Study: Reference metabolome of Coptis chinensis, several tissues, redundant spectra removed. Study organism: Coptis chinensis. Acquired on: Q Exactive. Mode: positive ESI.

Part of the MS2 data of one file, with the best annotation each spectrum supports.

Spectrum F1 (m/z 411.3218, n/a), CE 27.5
    picco 182.154 int. 1000 = C11H20NO+
    picco 199.181 int. 271 = C11H23N2O+
    picco 411.323 int. 262 = C23H43N2O4+ (precursor)
    picco 336.124 int. 123
    picco 196.169 int. 79 = C12H22NO+
    picco 393.311 int. 72 = C23H41N2O3+ loss of H2O
    picco 81.071 int. 63 = C6H9+
    picco 181.170 int. 62 = C11H21N2+
    picco 394.295 int. 57 = C23H40NO4+ loss of NH3
    picco 93.071 int. 55 = C7H9+
    picco 95.086 int. 53 = C7H11+
    picco 210.186 int. 50
    picco 69.071 int. 49 = C5H9+
    picco 375.300 int. 31
Call: Ion C23H43N2O4+, likely [M+H]+ of C23H42N2O4; structure open.

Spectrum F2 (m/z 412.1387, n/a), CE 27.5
    picco 412.139 int. 1000 = C22H22NO7+ (precursor)
    picco 342.133 int. 731 = C19H20NO5+ loss of C3H2O2
    picco 384.145 int. 237 = C21H22NO6+ loss of CO
    picco 341.126 int. 161 = C19H19NO5+•
    picco 308.092 int. 159 = C18H14NO4+ loss of C4H8O3
    picco 336.122 int. 137 = C20H18NO4+ loss of C2H4O3
    picco 193.050 int. 127 = C10H9O4+
    picco 327.109 int. 120 = C18H17NO5+•
    picco 323.115 int. 116 = C19H17NO4+•
    picco 366.134 int. 114 = C21H20NO5+ loss of CH2O2
    picco 292.097 int. 101 = C18H14NO3+ loss of C4H8O4
    picco 310.107 int. 87 = C18H16NO4+ loss of C4H6O3
    picco 324.122 int. 86
    picco 326.101 int. 74 = C18H16NO5+ loss of C4H6O2
    picco 350.101 int. 62
    picco 321.099 int. 57
    picco 322.107 int. 53 = C19H16NO4+ loss of C3H6O3
    picco 176.070 int. 48 = C10H10NO2+
Call: Ion C22H22NO7+, likely [M+H]+ of C22H21NO7; structure open.

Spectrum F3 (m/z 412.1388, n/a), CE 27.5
    picco 175.039 int. 1000 = C10H7O3+
    picco 412.139 int. 777 = C22H22NO7+ (precursor)
    picco 362.102 int. 192 = C21H16NO5+ loss of CH6O2
    picco 147.044 int. 150 = C9H7O2+
    picco 380.113 int. 133 = C21H18NO6+ loss of CH4O
    picco 352.118 int. 116 = C20H18NO5+ loss of C2H4O2
    picco 221.082 int. 59 = C12H13O4+ loss of C10H9NO3
    picco 338.102 int. 55 = C19H16NO5+ loss of C3H6O2
    picco 336.087 int. 32
    picco 177.055 int. 31
Call: Composition C22H22NO7+; not identified further.

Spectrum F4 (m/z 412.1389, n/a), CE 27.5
    picco 221.081 int. 1000 = C12H13O4+ loss of C10H9NO3
    picco 192.065 int. 529 = C10H10NO3+
    picco 193.086 int. 518 = C11H13O3+
    picco 175.039 int. 86 = C10H7O3+
    picco 149.060 int. 69 = C9H9O2+
    picco 394.128 int. 65 = C22H20NO6+ loss of H2O
    picco 338.100 int. 57
    picco 121.065 int. 54 = C8H9O+
    picco 206.058 int. 43
    picco 162.067 int. 39
Call: Ion C22H22NO7+, likely [M+H]+ of C22H21NO7; structure open.
Possible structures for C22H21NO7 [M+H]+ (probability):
  COc1cc(OC)c(OC)cc1C=CC(=O)OCC(=O)c1ccc2c(c1)CC(=O)N2, p=0.17
  COc1cc(C=CC(=O)OCCN2C(=O)c3ccccc3C2=O)cc(OC)c1OC, p=0.14
  something else, p=0.69

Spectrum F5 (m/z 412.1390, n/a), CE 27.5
    picco 175.039 int. 1000 = C10H7O3+
    picco 412.140 int. 847 = C22H22NO7+ (precursor)
    picco 362.102 int. 174 = C21H16NO5+ loss of CH6O2
    picco 147.044 int. 135 = C9H7O2+
    picco 380.112 int. 107 = C21H18NO6+ loss of CH4O
    picco 352.118 int. 99 = C20H18NO5+ loss of C2H4O2
    picco 221.081 int. 74 = C12H13O4+ loss of C10H9NO3
    picco 338.103 int. 68 = C19H16NO5+ loss of C3H6O2
Call: Composition C22H22NO7+; not identified further.

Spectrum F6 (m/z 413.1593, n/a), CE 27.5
    picco 167.070 int. 1000 = C9H11O3+
    picco 321.112 int. 656 = C20H17O4+ loss of C3H8O3
    picco 353.138 int. 381 = C21H21O5+ loss of C2H4O2
    picco 109.102 int. 341 = C8H13+
    picco 289.087 int. 338
    picco 199.076 int. 309 = C13H11O2+
    picco 261.091 int. 288 = C18H13O2+ loss of C5H12O5
    picco 191.071 int. 287 = C11H11O3+
    picco 233.097 int. 250 = C17H13O+ loss of C6H12O6
    picco 99.045 int. 235 = C5H7O2+
    picco 107.049 int. 182 = C7H7O+
    picco 153.127 int. 164 = C10H17O+
    picco 79.055 int. 121 = C6H7+
    picco 306.089 int. 102 = C19H14O4+•
    picco 278.094 int. 99
    picco 171.138 int. 93
    picco 290.094 int. 93
    picco 293.117 int. 93 = C19H17O3+ loss of C4H8O4
Call: Composition C23H25O7+; not identified further.

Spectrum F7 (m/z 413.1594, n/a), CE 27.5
    picco 167.070 int. 1000 = C9H11O3+
    picco 321.112 int. 561 = C20H17O4+ loss of C3H8O3
    picco 353.139 int. 363 = C21H21O5+ loss of C2H4O2
    picco 199.075 int. 337 = C13H11O2+
    picco 289.086 int. 308
    picco 191.070 int. 291 = C11H11O3+
    picco 261.091 int. 286 = C18H13O2+ loss of C5H12O5
    picco 107.049 int. 233 = C7H7O+
    picco 233.096 int. 208 = C17H13O+ loss of C6H12O6
    picco 131.049 int. 126 = C9H7O+
    picco 278.094 int. 121 = C18H14O3+•
    picco 306.087 int. 90
    picco 290.095 int. 87
    picco 79.055 int. 70 = C6H7+
    picco 307.095 int. 66
    picco 293.118 int. 64 = C19H17O3+ loss of C4H8O4
    picco 161.060 int. 61 = C10H9O2+
    picco 260.083 int. 61
Call: Composition C23H25O7+; not identified further.

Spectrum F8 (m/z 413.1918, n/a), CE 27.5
    picco 163.039 int. 1000 = C9H7O3+
    picco 413.193 int. 288 = C19H29N2O8+ (precursor)
    picco 329.149 int. 206 = C18H21N2O4+ loss of CH8O4
    picco 70.066 int. 184 = C4H8N+
    picco 395.183 int. 124 = C19H27N2O7+ loss of H2O
    picco 72.082 int. 117 = C4H10N+
    picco 150.091 int. 105 = C9H12NO+
    picco 167.118 int. 75 = C9H15N2O+
    picco 234.112 int. 71 = C13H16NO3+ loss of C6H13NO5
    picco 99.044 int. 57 = C5H7O2+
    picco 377.171 int. 57 = C19H25N2O6+ loss of 2 H2O
    picco 145.028 int. 38
    picco 180.102 int. 34
Call: Ion C19H29N2O8+, likely [M+H]+ of C19H28N2O8; structure open.
Possible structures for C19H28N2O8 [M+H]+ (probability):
  O=C(C=Cc1ccc(O)c(O)c1)NCCCCNCC(=O)C(O)C(O)C(O)CO (in silico), p=0.17
  something else, p=0.83

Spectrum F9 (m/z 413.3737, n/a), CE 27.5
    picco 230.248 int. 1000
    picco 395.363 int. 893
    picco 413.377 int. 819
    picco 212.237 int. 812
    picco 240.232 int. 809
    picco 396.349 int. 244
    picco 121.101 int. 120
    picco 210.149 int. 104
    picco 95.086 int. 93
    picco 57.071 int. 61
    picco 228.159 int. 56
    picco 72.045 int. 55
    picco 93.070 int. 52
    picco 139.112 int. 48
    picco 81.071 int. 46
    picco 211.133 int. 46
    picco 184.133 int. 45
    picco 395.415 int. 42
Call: Unknown.

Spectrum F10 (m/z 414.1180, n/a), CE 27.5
    picco 223.060 int. 1000 = C11H11O5+ loss of C10H9NO3
    picco 193.050 int. 67 = C10H9O4+
    picco 364.082 int. 58 = C20H14NO6+ loss of CH6O2
    picco 382.092 int. 50 = C20H16NO7+ loss of CH4O
Call: Composition C21H20NO8+; not identified further. Likely class: Isoquinolines and derivatives.

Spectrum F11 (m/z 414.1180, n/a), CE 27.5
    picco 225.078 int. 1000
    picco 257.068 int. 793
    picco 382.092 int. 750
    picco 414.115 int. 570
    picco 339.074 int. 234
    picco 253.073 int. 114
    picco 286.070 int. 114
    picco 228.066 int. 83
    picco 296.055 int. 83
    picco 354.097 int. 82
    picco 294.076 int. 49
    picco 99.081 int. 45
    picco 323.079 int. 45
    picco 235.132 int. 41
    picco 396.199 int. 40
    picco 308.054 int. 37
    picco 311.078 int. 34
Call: Not annotated.

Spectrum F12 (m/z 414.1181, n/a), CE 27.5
    picco 223.060 int. 1000 = C11H11O5+ loss of C10H9NO3
    picco 373.088 int. 55
    picco 193.050 int. 51 = C10H9O4+
Call: Composition C21H20NO8+; not identified further. Likely class: Isoquinolines and derivatives.
